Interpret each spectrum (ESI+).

{"id": 1, "precursor": 333.2057, "z": "1+", "moz": [145.1011, 159.1167, 171.1168, 187.1117, 199.1114, 227.1070, 227.1427, 233.1170, 241.1226, 269.1530, 269.1891, 273.1486, 287.1275, 287.1632, 315.1229, 315.1585, 315.1953, 333.2059], "intensity": [0.02, 0.04, 0.02, 1.00, 0.02, 0.02, 0.03, 0.52, 0.02, 0.04, 0.02, 0.02, 0.02, 0.04, 0.02, 0.05, 0.02, 0.25], "ann": ["", "C12H15+ loss of C8H14O4", "", "C13H15O+ loss of C7H14O3", "", "", "", "C14H17O3+ loss of C6H12O", "", "", "", "", "", "", "", "", "", "C20H29O4+ (precursor)"]}
Result: The ion is C20H29O4+. It comes off at 6.0 min.

{"id": 2, "precursor": 207.1588, "z": "1+", "moz": [81.0705, 91.0546, 105.0702, 107.0859, 117.0912, 119.0857, 131.1067, 133.1011, 147.0804, 147.1167, 149.0961, 161.0961, 161.1323, 163.1115, 179.0700, 189.0897, 189.1268, 192.0931], "intensity": [0.10, 0.10, 0.15, 0.10, 0.25, 0.15, 1.00, 0.13, 0.11, 0.11, 0.20, 0.19, 0.09, 0.09, 0.10, 0.12, 0.10, 0.10], "ann": ["C6H9+ loss of C4H14O4", "C7H7+ loss of C3H16O4", "C8H9+ loss of C2H14O4", "C8H11+ loss of C2H12O4", "C6H13O2+ loss of C4H10O2", "C9H11+ loss of CH12O4", "C7H15O2+ loss of C3H8O2", "", "", "", "", "", "", "", "", "", "", ""]}
Result: Ion C10H23O4+, likely [M+H]+ of C10H22O4; structure open. Likely class: Organooxygen compounds. It comes off at 4.6 min.

{"id": 3, "precursor": 652.4109, "z": "1+", "moz": [87.0445, 89.0602, 95.0492, 107.0703, 117.0916, 131.0705, 133.0860, 175.0974, 177.1122, 201.0917, 217.1230, 219.1009, 229.1233, 253.0890, 283.1750, 495.2009, 614.8332, 635.3831], "intensity": [0.15, 1.00, 0.01, 0.01, 0.03, 0.04, 0.59, 0.03, 0.15, 0.01, 0.01, 0.01, 0.01, 0.01, 0.02, 0.01, 0.01, 0.03], "ann": ["C4H7O2+", "C4H9O2+", "", "", "C6H13O2+", "C6H11O3+", "C6H13O3+", "C8H15O4+", "C8H17O4+", "", "", "", "", "", "", "", "", ""]}
Result: Tentative: HO-PEG14-OH (C28H58O15, [M+NH4]+), OCCOCCOCCOCCOCCOCCOCCOCCOCCOCCOCCOCCOCCOCCO, or a close isomer. It comes off at 4.7 min.

{"id": 4, "precursor": 426.2119, "z": "1+", "moz": [181.0859, 205.1222, 215.1063, 285.1484, 317.1382, 327.1592, 345.1326, 345.1700, 347.1484, 355.1543, 363.1431, 363.1809, 373.1263, 373.1648, 391.1367, 391.1762, 409.1477, 409.1873], "intensity": [0.46, 0.47, 0.24, 0.25, 0.24, 0.38, 0.42, 0.67, 0.95, 0.29, 0.52, 0.24, 0.33, 0.86, 0.81, 1.00, 0.50, 0.45], "ann": ["C10H13O3+", "C13H17O2+", "C14H15O2+", "C18H21O3+ loss of C3H11NO5", "C18H21O5+ loss of C3H11NO3", "C20H23O4+ loss of CH9NO4", "", "C20H25O5+ loss of CH7NO3", "", "C21H23O5+ loss of H9NO3", "", "C20H27O6+ loss of CH5NO2", "", "C21H25O6+ loss of 2 H2O + NH3", "", "C21H27O7+ loss of H2O + NH3", "", "C21H29O8+ loss of NH3"]}
Result: Ion C21H32NO8+, likely [M+NH4]+ of C21H28O8; structure open. Likely class: Prenol lipids. It comes off at 5.3 min.

{"id": 5, "precursor": 564.3586, "z": "1+", "moz": [87.0446, 89.0602, 107.0703, 117.0911, 131.0703, 133.0860, 175.0967, 177.1121, 221.1381, 283.1742, 547.3317], "intensity": [0.11, 1.00, 0.02, 0.01, 0.05, 0.67, 0.02, 0.15, 0.02, 0.02, 0.05], "ann": ["C4H7O2+", "C4H9O2+ from *CCOCCO", "", "C6H13O2+", "C6H11O3+", "C6H13O3+ from *CCOCCOCCO", "C8H15O4+", "C8H17O4+ from *CCOCCOCCOCCO", "C10H21O5+ from *CCOCCOCCOCCOCCO", "", "C24H51O13+ loss of NH3"]}
Result: Neutral formula C24H50O13 ([M+NH4]+); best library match dodecaethylene glycol, SMILES OCCOCCOCCOCCOCCOCCOCCOCCOCCOCCOCCOCCO. It comes off at 4.4 min.

{"id": 6, "precursor": 333.1693, "z": "1+", "moz": [157.1012, 159.1168, 171.1167, 187.1118, 213.1274, 227.1424, 233.1170, 241.1221, 245.1534, 269.1532, 273.1483, 287.1274, 287.1638, 297.1479, 315.1213, 315.1584, 315.1950, 333.1682], "intensity": [0.06, 0.08, 0.06, 1.00, 0.06, 0.08, 0.59, 0.06, 0.06, 0.11, 0.06, 0.06, 0.11, 0.08, 0.08, 0.15, 0.07, 0.21], "ann": ["C12H13+ loss of C7H12O5", "C12H15+ loss of C7H10O5", "C13H15+ loss of C6H10O5", "C13H15O+ loss of C6H10O4", "C15H17O+ loss of C4H8O4", "", "C14H17O3+ loss of C5H8O2", "C16H17O2+ loss of C3H8O3", "C16H21O2+ loss of C3H4O3", "C18H21O2+ loss of CH2O2 + H2O", "C17H21O3+ loss of C2H4O2", "C17H19O4+ loss of C2H6O", "C18H23O3+ loss of CH2O2", "", "", "", "", "C19H25O5+ (precursor)"]}
Result: The ion is C19H25O5+. It comes off at 6.2 min.

{"id": 7, "precursor": 412.1960, "z": "1+", "moz": [257.1173, 271.1329, 285.1177, 285.1457, 287.1279, 313.1432, 317.1383, 331.1174, 331.1540, 341.1381, 349.1278, 349.1654, 359.1114, 359.1489, 377.1216, 377.1597, 395.1257, 395.1719], "intensity": [0.23, 0.30, 0.22, 0.24, 0.23, 0.43, 0.37, 0.33, 0.49, 0.33, 0.43, 0.31, 0.37, 0.66, 0.77, 1.00, 0.72, 0.41], "ann": ["", "C17H19O3+ loss of C3H11NO5", "", "", "C17H19O4+ loss of C3H11NO4", "C19H21O4+ loss of CH9NO4", "C18H21O5+ loss of C2H9NO3", "C18H19O6+ loss of C2H11NO2", "C19H23O5+ loss of CH7NO3", "C20H21O5+ loss of H9NO3", "C18H21O7+ loss of C2H9NO", "C19H25O6+ loss of CH5NO2", "", "C20H23O6+ loss of 2 H2O + NH3", "", "C20H25O7+ loss of H2O + NH3", "", "C20H27O8+ loss of NH3"]}
Result: Ion C20H30NO8+, likely [M+NH4]+ of C20H26O8; structure open. It comes off at 4.4 min.

{"id": 8, "precursor": 361.1640, "z": "1+", "moz": [119.0856, 211.1117, 227.1070, 237.1276, 241.1219, 251.1432, 255.1376, 265.1221, 269.1175, 279.1376, 283.1332, 297.1134, 297.1494, 307.1325, 315.1609, 325.1436, 343.1203, 343.1570], "intensity": [0.24, 0.15, 0.16, 0.24, 0.28, 0.19, 0.18, 0.32, 0.15, 0.29, 0.36, 0.16, 0.23, 0.39, 0.17, 1.00, 0.20, 0.47], "ann": ["C9H11+", "C15H15O+ loss of C5H10O5", "C15H15O2+ loss of C5H10O4", "C17H17O+ loss of C3H8O5", "C16H17O2+ loss of C4H8O4", "C18H19O+ loss of C2H6O5", "C17H19O2+ loss of C3H6O4", "C18H17O2+ loss of C2H8O4", "C17H17O3+ loss of C3H8O3", "C19H19O2+ loss of CH6O4", "C18H19O3+ loss of C2H6O3", "C18H17O4+ loss of C2H8O2", "C19H21O3+ loss of CH2O2 + H2O", "C20H19O3+ loss of 3 H2O", "", "C20H21O4+ loss of 2 H2O", "", ""]}
Result: The ion is C20H25O6+. It comes off at 4.5 min.

{"id": 9, "precursor": 396.2010, "z": "1+", "moz": [241.1217, 255.1374, 269.1174, 287.1279, 297.1486, 301.1440, 315.1226, 315.1594, 325.1440, 333.1332, 333.1704, 343.1166, 343.1546, 361.1275, 361.1655, 378.1548, 379.1378, 379.1761], "intensity": [0.25, 0.27, 0.26, 0.25, 0.40, 0.26, 0.48, 0.51, 0.26, 0.65, 0.31, 0.36, 0.65, 0.97, 1.00, 0.25, 0.79, 0.59], "ann": ["", "C17H19O2+ loss of C3H11NO5", "C17H17O3+ loss of C3H13NO4", "C17H19O4+ loss of C3H11NO3", "C19H21O3+ loss of CH9NO4", "C18H21O4+ loss of C2H9NO3", "C18H19O5+ loss of C2H11NO2", "C19H23O4+ loss of CH7NO3", "C20H21O4+ loss of H9NO3", "C18H21O6+ loss of C2H9NO", "C19H25O5+ loss of CH5NO2", "", "C20H23O5+ loss of 2 H2O + NH3", "", "C20H25O6+ loss of H2O + NH3", "", "", "C20H27O7+ loss of NH3"]}
Result: Ion C20H30NO7+, likely [M+NH4]+ of C20H26O7; structure open. It comes off at 4.9 min.

{"id": 10, "precursor": 391.1746, "z": "1+", "moz": [135.0803, 149.0233, 173.0954, 239.1431, 267.1381, 281.1540, 285.1490, 299.1643, 309.1489, 313.1436, 327.1595, 331.1540, 345.1702, 355.1544, 373.1268, 373.1650, 373.2032, 391.1742], "intensity": [0.15, 0.81, 0.16, 0.16, 0.20, 0.19, 0.25, 0.16, 0.23, 0.16, 0.40, 0.17, 0.23, 0.31, 0.17, 0.56, 0.15, 1.00], "ann": ["C9H11O+", "C8H5O3+", "C12H13O+", "C17H19O+ loss of C4H8O6", "C18H19O2+ loss of C3H8O5", "C19H21O2+ loss of C2H6O5", "C18H21O3+ loss of C3H6O4", "C19H23O3+ loss of C2H4O4", "C20H21O3+ loss of CH6O4", "C19H21O4+ loss of C2H6O3", "C20H23O4+ loss of CH2O2 + H2O", "C19H23O5+ loss of C2H4O2", "C20H25O5+ loss of CH2O2", "C21H23O5+ loss of 2 H2O", "", "C21H25O6+ loss of H2O", "", "C21H27O7+ (precursor)"]}
Result: The ion is C21H27O7+. It comes off at 5.6 min.

{"id": 11, "precursor": 363.1799, "z": "1+", "moz": [111.0444, 155.0702, 173.0811, 229.1222, 239.1429, 243.1376, 257.1174, 257.1537, 271.1331, 281.1538, 299.1281, 299.1643, 317.1385, 317.1754, 327.1595, 345.1331, 345.1694, 363.1804], "intensity": [0.23, 0.38, 1.00, 0.28, 0.23, 0.22, 0.31, 0.29, 0.25, 0.26, 0.30, 0.54, 0.34, 0.37, 0.43, 0.32, 0.65, 0.92], "ann": ["C6H7O2+", "C8H11O3+", "C8H13O4+ loss of C12H14O2", "C15H17O2+ loss of C5H10O4", "C17H19O+ loss of C3H8O5", "C16H19O2+ loss of C4H8O4", "C16H17O3+ loss of C4H10O3", "C17H21O2+ loss of C3H6O4", "C17H19O3+ loss of C3H8O3", "C19H21O2+ loss of CH6O4", "C18H19O4+ loss of C2H8O2", "C19H23O3+ loss of CH2O2 + H2O", "C18H21O5+ loss of C2H6O", "C19H25O4+ loss of CH2O2", "C20H23O4+ loss of 2 H2O", "", "C20H25O5+ loss of H2O", "C20H27O6+ (precursor)"]}
Result: Ion C20H27O6+, likely [M+H]+ of C20H26O6; structure open. It comes off at 5.7 min.

{"id": 12, "precursor": 412.1957, "z": "1+", "moz": [229.1223, 243.1387, 271.1325, 285.1482, 289.1434, 313.1430, 315.1587, 317.1383, 331.1537, 341.1381, 349.1265, 349.1644, 359.1486, 377.1210, 377.1592, 377.1971, 395.1302, 395.1699], "intensity": [0.14, 0.16, 0.21, 0.26, 0.17, 0.31, 0.14, 0.16, 0.52, 0.17, 0.15, 0.36, 0.49, 0.19, 1.00, 0.15, 0.18, 0.46], "ann": ["C15H17O2+ loss of C5H13NO6", "C16H19O2+ loss of C4H11NO6", "C17H19O3+ loss of C3H11NO5", "C18H21O3+ loss of C2H9NO5", "C17H21O4+ loss of C3H9NO4", "C19H21O4+ loss of CH9NO4", "C19H23O4+ loss of CH7NO4", "C18H21O5+ loss of C2H9NO3", "C19H23O5+ loss of CH7NO3", "C20H21O5+ loss of H9NO3", "", "C19H25O6+ loss of CH5NO2", "C20H23O6+ loss of 2 H2O + NH3", "", "C20H25O7+ loss of H2O + NH3", "", "", "C20H27O8+ loss of NH3"]}
Result: Ion C20H30NO8+, likely [M+NH4]+ of C20H26O8; structure open. It comes off at 5.4 min.

{"id": 13, "precursor": 361.1640, "z": "1+", "moz": [173.0963, 209.1325, 211.1117, 213.1272, 227.1422, 241.1219, 255.1375, 269.1537, 279.1380, 283.1327, 297.1128, 297.1487, 301.1434, 315.1596, 325.1434, 343.1172, 343.1548, 361.1645], "intensity": [0.16, 0.15, 0.15, 0.18, 0.18, 0.16, 0.25, 0.24, 0.20, 0.18, 0.16, 0.43, 0.18, 0.31, 0.29, 0.18, 0.53, 1.00], "ann": ["C12H13O+ loss of C8H12O5", "C16H17+ loss of C4H8O6", "C15H15O+ loss of C5H10O5", "C15H17O+ loss of C5H8O5", "", "C16H17O2+ loss of C4H8O4", "C17H19O2+ loss of C3H6O4", "C18H21O2+ loss of C2H4O4", "C19H19O2+ loss of CH6O4", "C18H19O3+ loss of C2H6O3", "C18H17O4+ loss of C2H8O2", "C19H21O3+ loss of CH2O2 + H2O", "C18H21O4+ loss of C2H4O2", "C19H23O4+ loss of CH2O2", "C20H21O4+ loss of 2 H2O", "", "C20H23O5+ loss of H2O", "C20H25O6+ (precursor)"]}
Result: The ion is C20H25O6+. It comes off at 5.6 min.

{"id": 14, "precursor": 292.1541, "z": "1+", "moz": [109.1013, 123.1169, 124.0394, 126.1280, 138.0550, 152.0704, 176.0695, 190.0847, 191.0701, 204.1012, 232.0964, 246.1107, 246.1487, 256.1328, 274.1094, 274.1443, 274.1803, 292.1548], "intensity": [0.03, 0.06, 0.25, 0.04, 0.24, 0.10, 0.03, 0.03, 0.03, 0.04, 0.04, 0.04, 0.66, 0.07, 0.07, 0.24, 0.04, 1.00], "ann": ["C8H13+ loss of C8H9NO4", "C9H15+ loss of C7H7NO4", "C6H6NO2+ loss of C10H16O2", "C8H16N+ loss of C8H6O4", "C7H8NO2+ loss of C9H14O2", "C8H10NO2+ loss of C8H12O2", "", "", "C11H11O3+ loss of C5H11NO", "", "C13H14NO3+ loss of C3H8O", "", "C15H20NO2+ loss of CH2O2", "C16H18NO2+ loss of 2 H2O", "", "C16H20NO3+ loss of H2O", "", "C16H22NO4+ (precursor)"]}
Result: Ion C16H22NO4+, likely [M+H]+ of C16H21NO4; structure open. It comes off at 5.1 min.

{"id": 15, "precursor": 396.2009, "z": "1+", "moz": [202.1259, 255.1383, 269.1529, 273.1125, 273.1487, 287.1283, 297.1487, 315.1229, 315.1594, 325.1437, 333.1333, 333.1705, 343.1169, 343.1546, 361.1275, 361.1651, 379.1381, 379.1762], "intensity": [0.26, 0.24, 0.24, 0.22, 0.22, 0.25, 0.38, 0.34, 0.49, 0.24, 0.41, 0.33, 0.31, 0.63, 0.61, 1.00, 0.82, 0.50], "ann": ["", "C17H19O2+ loss of C3H11NO5", "", "", "C17H21O3+ loss of C3H9NO4", "C17H19O4+ loss of C3H11NO3", "C19H21O3+ loss of CH9NO4", "C18H19O5+ loss of C2H11NO2", "C19H23O4+ loss of CH7NO3", "C20H21O4+ loss of H9NO3", "C18H21O6+ loss of C2H9NO", "C19H25O5+ loss of CH5NO2", "", "C20H23O5+ loss of 2 H2O + NH3", "", "C20H25O6+ loss of H2O + NH3", "", "C20H27O7+ loss of NH3"]}
Result: Ion C20H30NO7+, likely [M+NH4]+ of C20H26O7; structure open. It comes off at 5.2 min.

{"id": 16, "precursor": 363.1801, "z": "1+", "moz": [173.0959, 187.1117, 215.1067, 229.1218, 243.1380, 257.1172, 257.1536, 271.1331, 281.1537, 285.1491, 299.1280, 299.1645, 317.1386, 317.1754, 327.1230, 327.1597, 345.1331, 345.1708], "intensity": [0.40, 0.40, 0.41, 0.49, 0.39, 0.54, 0.43, 0.44, 0.46, 0.43, 0.72, 0.77, 0.87, 0.49, 0.40, 0.74, 0.88, 1.00], "ann": ["C12H13O+ loss of C8H14O5", "C13H15O+ loss of C7H12O5", "C14H15O2+ loss of C6H12O4", "C15H17O2+ loss of C5H10O4", "C16H19O2+ loss of C4H8O4", "C16H17O3+ loss of C4H10O3", "C17H21O2+ loss of C3H6O4", "C17H19O3+ loss of C3H8O3", "C19H21O2+ loss of CH6O4", "C18H21O3+ loss of C2H6O3", "C18H19O4+ loss of C2H8O2", "C19H23O3+ loss of CH2O2 + H2O", "C18H21O5+ loss of C2H6O", "C19H25O4+ loss of CH2O2", "", "C20H23O4+ loss of 2 H2O", "", "C20H25O5+ loss of H2O"]}
Result: The ion is C20H27O6+. It comes off at 5.3 min.

{"id": 17, "precursor": 438.2110, "z": "1+", "moz": [269.1530, 297.1483, 311.1639, 315.1590, 339.1593, 343.1548, 357.1321, 357.1703, 361.1654, 367.1538, 375.1426, 375.1809, 385.1175, 385.1639, 403.1361, 403.1756, 421.1457, 421.1957], "intensity": [0.18, 0.24, 0.24, 0.21, 0.38, 0.21, 0.31, 0.46, 0.19, 0.20, 0.33, 0.42, 0.20, 0.63, 0.45, 1.00, 0.42, 0.52], "ann": ["", "C19H21O3+ loss of C3H11NO5", "C20H23O3+ loss of C2H9NO5", "C19H23O4+ loss of C3H9NO4", "C21H23O4+ loss of CH9NO4", "C20H23O5+ loss of C2H9NO3", "", "C21H25O5+ loss of CH7NO3", "C20H25O6+ loss of C2H7NO2", "C22H23O5+ loss of H9NO3", "", "C21H27O6+ loss of CH5NO2", "", "", "", "C22H27O7+ loss of H2O + NH3", "", ""]}
Result: Ion C22H32NO8+, likely [M+NH4]+ of C22H28O8; structure open. It comes off at 5.6 min.

{"id": 18, "precursor": 279.1224, "z": "1+", "moz": [143.0854, 145.1010, 147.0803, 156.0933, 159.1167, 161.0960, 169.1010, 171.1167, 173.0960, 174.1038, 187.1116, 189.1272, 199.1110, 215.1065, 233.1170, 243.1014, 261.1117, 279.1219], "intensity": [0.11, 0.11, 0.11, 0.15, 0.56, 0.10, 0.10, 0.36, 0.14, 0.14, 0.31, 1.00, 0.12, 0.76, 0.33, 0.20, 0.38, 0.33], "ann": ["C11H11+ loss of C4H8O5", "C11H13+ loss of C4H6O5", "C10H11O+ loss of C5H8O4", "C12H12+•", "C12H15+ loss of C3H4O5", "C11H13O+ loss of C4H6O4", "C13H13+ loss of C2H6O5", "C13H15+ loss of C2H4O5", "C12H13O+ loss of C3H6O4", "C12H14O+•", "C13H15O+ loss of C2H4O4", "C13H17O+ loss of C2H2O4", "", "C14H15O2+ loss of CH2O2 + H2O", "C14H17O3+ loss of CH2O2", "C15H15O3+ loss of 2 H2O", "C15H17O4+ loss of H2O", "C15H19O5+ (precursor)"]}
Result: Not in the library, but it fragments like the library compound (CC1C(=O)OC2C1CCC1(C)C(=O)C(=O)C(O)C(C)C21) offset by -2.0157 = -H2. (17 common, 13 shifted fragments) So [M+H]+ of C15H18O5. Suggests two fewer hydrogens (one more ring or double bond). The scaffold is a hypothesis. It comes off at 5.7 min.

{"id": 19, "precursor": 354.1906, "z": "1+", "moz": [119.0857, 123.0806, 133.1012, 161.0961, 173.1324, 175.1481, 191.1431, 201.1274, 203.1430, 219.1378, 221.1535, 247.1327, 291.1239, 301.1449, 319.1191, 319.1561, 337.1300, 354.1935], "intensity": [0.09, 0.16, 0.10, 0.11, 0.19, 0.21, 0.15, 0.23, 0.18, 0.48, 0.95, 0.12, 0.09, 0.08, 0.14, 0.11, 0.15, 1.00], "ann": ["C9H11+", "C8H11O+", "C10H13+", "C11H13O+ loss of C7H15NO5", "C13H17+ loss of C5H11NO6", "C13H19+ loss of C5H9NO6", "C13H19O+ loss of C5H9NO5", "C14H17O+ loss of C4H11NO5", "C14H19O+ loss of C4H9NO5", "C14H19O2+ loss of C4H9NO4", "C14H21O2+ loss of C4H7NO4", "C15H19O3+ loss of C3H9NO3", "C16H19O5+ loss of C2H9NO", "C18H21O4+ loss of 2 H2O + NH3", "", "", "", "C18H28NO6+ (precursor)"]}
Result: The ion is C18H28NO6+. It comes off at 4.7 min.

{"id": 20, "precursor": 292.1538, "z": "1+", "moz": [95.0859, 109.1014, 112.0395, 123.1169, 124.0394, 135.1166, 138.0549, 150.0549, 152.0704, 162.0549, 164.0703, 187.1114, 190.0859, 204.1018, 246.1486, 256.1331, 274.1435, 292.1540], "intensity": [0.01, 0.01, 0.01, 0.04, 0.14, 0.01, 0.12, 0.01, 0.06, 0.01, 0.01, 0.01, 0.02, 0.01, 0.17, 0.01, 0.02, 1.00], "ann": ["C7H11+ loss of C9H11NO4", "C8H13+ loss of C8H9NO4", "C5H6NO2+ loss of C11H16O2", "C9H15+ loss of C7H7NO4", "C6H6NO2+ loss of C10H16O2", "", "C7H8NO2+ loss of C9H14O2", "C8H8NO2+ loss of C8H14O2", "C8H10NO2+ loss of C8H12O2", "", "C9H10NO2+ loss of C7H12O2", "C13H15O+ loss of C3H7NO3", "C11H12NO2+ loss of C5H10O2", "C12H14NO2+ loss of C4H8O2", "C15H20NO2+ loss of CH2O2", "C16H18NO2+ loss of 2 H2O", "C16H20NO3+ loss of H2O", "C16H22NO4+ (precursor)"]}
Result: Ion C16H22NO4+, likely [M+H]+ of C16H21NO4; structure open. It comes off at 5.7 min.

{"id": 21, "precursor": 379.1749, "z": "1+", "moz": [133.1012, 135.0805, 157.1012, 171.1168, 227.1428, 231.1375, 245.1536, 255.1380, 269.1537, 273.1489, 287.1641, 297.1486, 301.1436, 315.1585, 333.1698, 343.1540, 361.1649, 379.1737], "intensity": [0.36, 0.34, 0.33, 0.32, 0.42, 0.32, 0.42, 0.42, 0.39, 0.66, 0.36, 0.47, 0.34, 0.79, 0.49, 0.62, 1.00, 0.88], "ann": ["C10H13+", "C9H11O+", "C12H13+", "C13H15+", "C16H19O+ loss of C4H8O6", "C15H19O2+ loss of C5H8O5", "C16H21O2+ loss of C4H6O5", "C17H19O2+ loss of C3H8O5", "C18H21O2+ loss of C2H6O5", "C17H21O3+ loss of C3H6O4", "C18H23O3+ loss of C2H4O4", "C19H21O3+ loss of CH6O4", "C18H21O4+ loss of C2H6O3", "", "C19H25O5+ loss of CH2O2", "C20H23O5+ loss of 2 H2O", "C20H25O6+ loss of H2O", "C20H27O7+ (precursor)"]}
Result: Ion C20H27O7+, likely [M+H]+ of C20H26O7; structure open. It comes off at 6.1 min.

{"id": 22, "precursor": 197.1171, "z": "1+", "moz": [91.0546, 93.0703, 95.0495, 95.0859, 105.0702, 107.0858, 109.0650, 109.1014, 119.0856, 121.0649, 133.1011, 135.1168, 137.0959, 151.0752, 151.1116, 161.0959, 179.1064, 197.1168], "intensity": [0.05, 0.11, 0.04, 0.03, 0.09, 0.40, 0.04, 0.04, 0.05, 0.04, 0.40, 0.56, 0.05, 0.03, 0.07, 0.32, 1.00, 0.81], "ann": ["C7H7+ loss of C4H10O3", "C7H9+ loss of C4H8O3", "C6H7O+ loss of C5H10O2", "C7H11+ loss of C4H6O3", "C8H9+ loss of C3H8O3", "C8H11+ loss of C3H6O3", "C7H9O+ loss of C4H8O2", "C8H13+ loss of C3H4O3", "C9H11+ loss of C2H6O3", "C8H9O+ loss of C3H8O2", "C10H13+ loss of CH2O2 + H2O", "C10H15+ loss of CH2O3", "C9H13O+ loss of C2H4O2", "C9H11O2+ loss of C2H6O", "C10H15O+ loss of CH2O2", "C11H13O+ loss of 2 H2O", "C11H15O2+ loss of H2O", "C11H17O3+ (precursor)"]}
Result: Neutral formula C11H16O3 ([M+H]+); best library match Loliolide, SMILES CC1(C)CC(O)CC2(C)OC(=O)C=C12. It comes off at 5.0 min.

{"id": 23, "precursor": 391.1746, "z": "1+", "moz": [149.0233, 161.0958, 173.0960, 215.1062, 225.1275, 267.1383, 281.1538, 285.1179, 285.1490, 309.1487, 327.1230, 327.1595, 345.1335, 345.1702, 355.1542, 373.1274, 373.1660, 391.1761], "intensity": [0.91, 0.18, 0.21, 0.18, 0.22, 0.24, 0.19, 0.18, 0.20, 0.23, 0.18, 0.35, 0.23, 0.23, 0.35, 0.33, 0.51, 1.00], "ann": ["C8H5O3+", "C11H13O+", "C12H13O+", "C14H15O2+ loss of C7H12O5", "C16H17O+ loss of C5H10O6", "C18H19O2+ loss of C3H8O5", "C19H21O2+ loss of C2H6O5", "", "C18H21O3+ loss of C3H6O4", "C20H21O3+ loss of CH6O4", "C19H19O5+ loss of C2H8O2", "C20H23O4+ loss of CH2O2 + H2O", "C19H21O6+ loss of C2H6O", "C20H25O5+ loss of CH2O2", "C21H23O5+ loss of 2 H2O", "", "C21H25O6+ loss of H2O", "C21H27O7+ (precursor)"]}
Result: The ion is C21H27O7+. It comes off at 5.1 min.

{"id": 24, "precursor": 265.1431, "z": "1+", "moz": [95.0859, 107.0858, 123.0441, 135.0439, 137.0596, 139.0388, 155.0336, 165.0545, 173.1323, 177.0544, 183.1166, 187.0752, 187.1115, 201.1271, 211.1114, 229.1220, 247.1325, 265.1430], "intensity": [0.12, 0.36, 0.52, 0.09, 0.11, 0.18, 0.10, 0.12, 0.13, 0.12, 0.11, 0.09, 0.09, 0.49, 0.20, 0.59, 1.00, 0.73], "ann": ["C7H11+ loss of C8H10O4", "C8H11+ loss of C7H10O4", "C7H7O2+ loss of C8H14O2", "C8H7O2+ loss of C7H14O2", "C8H9O2+ loss of C7H12O2", "C7H7O3+ loss of C8H14O", "C7H7O4+ loss of C8H14", "C9H9O3+ loss of C6H12O", "C13H17+ loss of C2H4O4", "C10H9O3+ loss of C5H12O", "C14H15+ loss of CH6O4", "C12H11O2+ loss of C3H10O2", "C13H15O+ loss of C2H6O3", "C14H17O+ loss of CH2O2 + H2O", "C15H15O+ loss of 3 H2O", "C15H17O2+ loss of 2 H2O", "C15H19O3+ loss of H2O", "C15H21O4+ (precursor)"]}
Result: Ion C15H21O4+, likely [M+H]+ of C15H20O4; structure open. Likely class: Prenol lipids. It comes off at 5.9 min.

{"id": 25, "precursor": 410.1799, "z": "1+", "moz": [173.0810, 241.1221, 255.1375, 269.1182, 283.1330, 285.1482, 287.1280, 301.1437, 311.1278, 311.1643, 329.1384, 329.1751, 347.1485, 357.1326, 357.1704, 375.1434, 375.1812, 393.1534], "intensity": [0.20, 0.21, 0.18, 0.22, 0.23, 0.19, 0.26, 0.29, 0.26, 0.21, 0.56, 0.21, 0.60, 0.51, 0.47, 1.00, 0.39, 0.79], "ann": ["C8H13O4+", "C16H17O2+ loss of C4H11NO6", "C17H19O2+ loss of C3H9NO6", "C17H17O3+ loss of C3H11NO5", "C18H19O3+ loss of C2H9NO5", "C18H21O3+ loss of C2H7NO5", "C17H19O4+ loss of C3H9NO4", "C18H21O4+ loss of C2H7NO4", "C19H19O4+ loss of CH9NO4", "", "C19H21O5+ loss of CH7NO3", "", "", "", "", "C20H23O7+ loss of H2O + NH3", "", ""]}
Result: Ion C20H28NO8+, likely [M+NH4]+ of C20H24O8; structure open. It comes off at 5.0 min.

{"id": 26, "precursor": 382.1850, "z": "1+", "moz": [231.1378, 241.1218, 255.1382, 257.1532, 259.1334, 273.1488, 283.1332, 287.1285, 301.1437, 301.1800, 305.1389, 319.1534, 329.1385, 329.1754, 347.1119, 347.1491, 347.1862, 365.1593], "intensity": [0.17, 0.19, 0.29, 0.15, 0.22, 0.29, 0.26, 0.17, 0.58, 0.21, 0.16, 0.63, 0.40, 0.19, 0.15, 1.00, 0.21, 0.81], "ann": ["C15H19O2+ loss of C4H9NO5", "C16H17O2+ loss of C3H11NO5", "C17H19O2+ loss of C2H9NO5", "C17H21O2+ loss of C2H7NO5", "C16H19O3+ loss of C3H9NO4", "C17H21O3+ loss of C2H7NO4", "C18H19O3+ loss of CH9NO4", "C17H19O4+ loss of C2H9NO3", "C18H21O4+ loss of CH7NO3", "", "C17H21O5+ loss of C2H7NO2", "", "C19H21O5+ loss of 2 H2O + NH3", "", "", "C19H23O6+ loss of H2O + NH3", "", "C19H25O7+ loss of NH3"]}
Result: Ion C19H28NO7+, likely [M+NH4]+ of C19H24O7; structure open. It comes off at 5.4 min.

{"id": 27, "precursor": 382.1853, "z": "1+", "moz": [213.1272, 229.1224, 241.1220, 255.1374, 259.1324, 273.1490, 283.1331, 287.1281, 301.1079, 301.1437, 311.1277, 319.1176, 319.1542, 329.1385, 347.1118, 347.1493, 365.1220, 365.1602], "intensity": [0.21, 0.23, 0.26, 0.24, 0.24, 0.21, 0.40, 0.21, 0.18, 0.54, 0.28, 0.27, 0.29, 0.59, 0.30, 1.00, 0.47, 0.72], "ann": ["C15H17O+ loss of C4H11NO6", "C15H17O2+ loss of C4H11NO5", "C16H17O2+ loss of C3H11NO5", "C17H19O2+ loss of C2H9NO5", "C16H19O3+ loss of C3H9NO4", "C17H21O3+ loss of C2H7NO4", "C18H19O3+ loss of CH9NO4", "C17H19O4+ loss of C2H9NO3", "C17H17O5+ loss of C2H11NO2", "C18H21O4+ loss of CH7NO3", "C19H19O4+ loss of H9NO3", "C17H19O6+ loss of C2H9NO", "C18H23O5+ loss of CH5NO2", "C19H21O5+ loss of 2 H2O + NH3", "", "C19H23O6+ loss of H2O + NH3", "", "C19H25O7+ loss of NH3"]}
Result: Ion C19H28NO7+, likely [M+NH4]+ of C19H24O7; structure open. It comes off at 4.6 min.

{"id": 28, "precursor": 608.3846, "z": "1+", "moz": [87.0446, 89.0602, 107.0707, 107.0857, 117.0913, 131.0703, 133.0859, 135.0808, 175.0970, 177.1120, 221.1381, 283.1759, 573.1959, 591.3539], "intensity": [0.12, 1.00, 0.01, 0.01, 0.02, 0.05, 0.67, 0.01, 0.02, 0.14, 0.02, 0.01, 0.01, 0.03], "ann": ["C4H7O2+", "C4H9O2+", "", "", "C6H13O2+", "", "C6H13O3+", "", "", "C8H17O4+", "C10H21O5+", "", "", ""]}
Result: [M+NH4]+ of C26H54O14. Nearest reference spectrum HO-PEG13-OH, OCCOCCOCCOCCOCCOCCOCCOCCOCCOCCOCCOCCOCCO; the fit is partial, so an isomer is as likely. It comes off at 4.6 min.

{"id": 29, "precursor": 347.1849, "z": "1+", "moz": [157.1012, 199.1115, 213.1272, 227.1067, 241.1221, 241.1581, 255.1378, 265.1591, 283.1332, 283.1694, 293.1538, 301.1438, 301.1801, 311.1281, 311.1646, 329.1387, 329.1758, 347.1870], "intensity": [0.29, 0.32, 0.32, 0.32, 0.43, 0.33, 0.40, 0.39, 0.50, 0.67, 0.29, 0.55, 0.36, 0.36, 0.77, 0.72, 1.00, 0.89], "ann": ["C12H13+ loss of C8H14O5", "C14H15O+ loss of C6H12O4", "C15H17O+ loss of C5H10O4", "C15H15O2+ loss of C5H12O3", "C16H17O2+ loss of C4H10O3", "", "C17H19O2+ loss of C3H8O3", "C19H21O+ loss of CH6O4", "C18H19O3+ loss of C2H8O2", "C19H23O2+ loss of CH2O2 + H2O", "C20H21O2+ loss of 3 H2O", "C18H21O4+ loss of C2H6O", "C19H25O3+ loss of CH2O2", "", "C20H23O3+ loss of 2 H2O", "", "C20H25O4+ loss of H2O", "C20H27O5+ (precursor)"]}
Result: The ion is C20H27O5+. It comes off at 5.9 min.

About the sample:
Source given for the study: environmental samples
MS platform: Q Exactive
Preparation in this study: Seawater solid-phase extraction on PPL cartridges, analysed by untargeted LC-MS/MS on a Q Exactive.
Extract: PPL solid-phase extraction
Material: coastal sea water DOM
Title: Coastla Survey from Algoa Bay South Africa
